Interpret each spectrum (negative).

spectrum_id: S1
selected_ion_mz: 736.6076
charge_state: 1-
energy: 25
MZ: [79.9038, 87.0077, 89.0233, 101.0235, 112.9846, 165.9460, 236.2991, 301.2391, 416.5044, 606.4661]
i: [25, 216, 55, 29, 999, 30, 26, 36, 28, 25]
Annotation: The ion is C42H81F3NO5-. This ion alone may not settle the call. Estimated probability 0.94. RT 13.6 min.
Annotated peaks: 112.9846 C2F3O2-

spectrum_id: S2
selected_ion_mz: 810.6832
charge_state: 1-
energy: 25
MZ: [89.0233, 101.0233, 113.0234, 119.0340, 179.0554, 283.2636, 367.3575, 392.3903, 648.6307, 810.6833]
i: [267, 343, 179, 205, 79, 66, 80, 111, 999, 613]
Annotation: Lipid HexCer 42:1;O2 (C48H93NO8, [M-H]-); chains and positions are not fixed. Estimated probability 0.94. RT 13.4 min.
Annotated peaks: 101.0233 C4H5O3- | 113.0234 C5H5O3- | 119.0340 C4H7O4- | 179.0554 C6H11O6- | 283.2636 C18H35O2- | 367.3575 C24H47O2- | 392.3903 C26H50NO- | 648.6307 C42H82NO3- | 810.6833 C48H92NO8- precursor

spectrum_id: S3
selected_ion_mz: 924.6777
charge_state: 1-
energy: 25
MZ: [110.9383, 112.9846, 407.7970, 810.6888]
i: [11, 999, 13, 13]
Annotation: The ion is C50H95NNaO12-. This ion alone may not settle the call. Estimated probability 0.95. RT 13.3 min.
Annotated peaks: 112.9846 C2H2NaO4-

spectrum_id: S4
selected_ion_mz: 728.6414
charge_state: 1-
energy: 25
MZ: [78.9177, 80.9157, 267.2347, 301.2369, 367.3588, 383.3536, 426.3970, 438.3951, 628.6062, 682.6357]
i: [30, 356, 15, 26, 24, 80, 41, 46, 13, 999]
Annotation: The ion is C43H86NO7-. Class: Sphingolipids. Estimated probability 1.00. RT 13.4 min.
Annotated peaks: 383.3536 C24H47O3- | 438.3951 C27H52NO3- | 682.6357 C42H84NO5-

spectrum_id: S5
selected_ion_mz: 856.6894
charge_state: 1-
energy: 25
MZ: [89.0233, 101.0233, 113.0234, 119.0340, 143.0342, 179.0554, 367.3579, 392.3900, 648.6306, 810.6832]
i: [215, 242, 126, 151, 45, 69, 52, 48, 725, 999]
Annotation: The ion is C49H94NO10-. Estimated probability 0.99. RT 13.3 min.
Annotated peaks: 101.0233 C4H5O3- | 113.0234 C5H5O3- | 119.0340 C4H7O4- | 143.0342 C6H7O4- | 179.0554 C6H11O6- | 367.3579 C24H47O2- | 392.3900 C26H50NO- | 648.6306 C42H82NO3- | 810.6832 C48H92NO8-

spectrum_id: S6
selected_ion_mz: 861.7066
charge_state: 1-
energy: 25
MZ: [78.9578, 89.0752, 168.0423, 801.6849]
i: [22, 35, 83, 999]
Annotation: Lipid SM 42:0;O2 (C47H97N2O6P, [M+HCOO]-); chains and positions are not fixed. Estimated probability 1.00. RT 13.4 min.
Annotated peaks: 168.0423 C4H11NO4P- | 801.6849 C46H94N2O6P-

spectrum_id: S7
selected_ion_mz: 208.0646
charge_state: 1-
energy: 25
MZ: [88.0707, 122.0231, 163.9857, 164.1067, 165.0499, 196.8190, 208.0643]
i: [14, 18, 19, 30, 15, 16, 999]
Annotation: No confident match or formula. RT 13.7 min.

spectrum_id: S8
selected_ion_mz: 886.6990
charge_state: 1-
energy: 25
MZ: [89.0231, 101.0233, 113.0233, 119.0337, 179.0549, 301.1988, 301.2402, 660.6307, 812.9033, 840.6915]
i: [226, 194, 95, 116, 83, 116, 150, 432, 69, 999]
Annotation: The ion is C50H96NO11-. Estimated probability 0.96. RT 13.6 min.
Annotated peaks: 301.2402 C20H31NO-• | 660.6307 C43H82NO3- | 840.6915 C49H94NO9-

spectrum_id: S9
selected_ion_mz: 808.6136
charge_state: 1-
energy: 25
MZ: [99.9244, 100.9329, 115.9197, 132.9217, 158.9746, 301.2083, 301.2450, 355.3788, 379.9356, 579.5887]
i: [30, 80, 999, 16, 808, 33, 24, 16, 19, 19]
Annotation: Unknown. RT 13.6 min.

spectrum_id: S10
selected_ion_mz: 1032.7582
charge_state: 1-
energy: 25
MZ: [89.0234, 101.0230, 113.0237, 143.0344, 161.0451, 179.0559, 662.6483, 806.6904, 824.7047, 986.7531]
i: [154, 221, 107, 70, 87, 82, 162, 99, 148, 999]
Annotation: The ion is C56H106NO15-. Class: Sphingolipids. Estimated probability 0.98. RT 13.4 min.
Annotated peaks: 89.0234 C3H5O3- | 113.0237 C5H5O3- | 143.0344 C6H7O4- | 161.0451 C6H9O5- | 179.0559 C6H11O6- | 986.7531 C55H104NO13-

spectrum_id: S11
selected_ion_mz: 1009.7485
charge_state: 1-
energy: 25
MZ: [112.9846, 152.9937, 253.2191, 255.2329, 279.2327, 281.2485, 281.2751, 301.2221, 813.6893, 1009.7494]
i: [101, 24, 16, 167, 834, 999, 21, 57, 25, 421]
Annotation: Ion C58H106O11P-, likely [M-H]- of C58H107O11P; structure open. Estimated probability 0.96. RT 13.6 min.
Annotated peaks: 255.2329 C16H31O2- | 279.2327 C18H31O2- | 281.2485 C18H33O2- | 1009.7494 C58H106O11P- precursor
Ranked candidates for C58H107O11P [M-H]-: CCCCCC=CCC=CCCCCCCCC(=O)OC(COC(=O)CCCCCCCC=CCCCCCCCC)COP(=O)(O)OCC(CO)OC(=O)CCCCCCCCCCCCCCC (0.30) | CCCCCC=CCC=CCCCCCCCC(=O)OC(CO)COP(=O)(O)OCC(COC(=O)CCCCCCCCCCCCCCC)OC(=O)CCCCCCCC=CCCCCCCCC (in silico) (0.07) | other (0.63)

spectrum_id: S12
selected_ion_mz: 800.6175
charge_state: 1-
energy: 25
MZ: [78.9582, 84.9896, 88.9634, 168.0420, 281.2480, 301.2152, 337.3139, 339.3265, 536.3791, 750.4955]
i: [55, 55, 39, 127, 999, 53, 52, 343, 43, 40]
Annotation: [M-H]- of PE 18:1_22:0, C45H88NO8P (rule-based lipid annotation). RT 13.3 min.
Annotated peaks: 78.9582 O3P- | 168.0420 C4H11NO4P- | 281.2480 C18H33O2- | 339.3265 C22H43O2-

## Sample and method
Acquired on: Thermo Q Exactive Plus Orbitrap
Run type: pooled QC
Method: negative mode, reversed phase C18
This injection: chromatography: Reversed phase; ACQUITY UPLC CSH C18 (100 x 2.1mm,1.7um); material: Liver
Title: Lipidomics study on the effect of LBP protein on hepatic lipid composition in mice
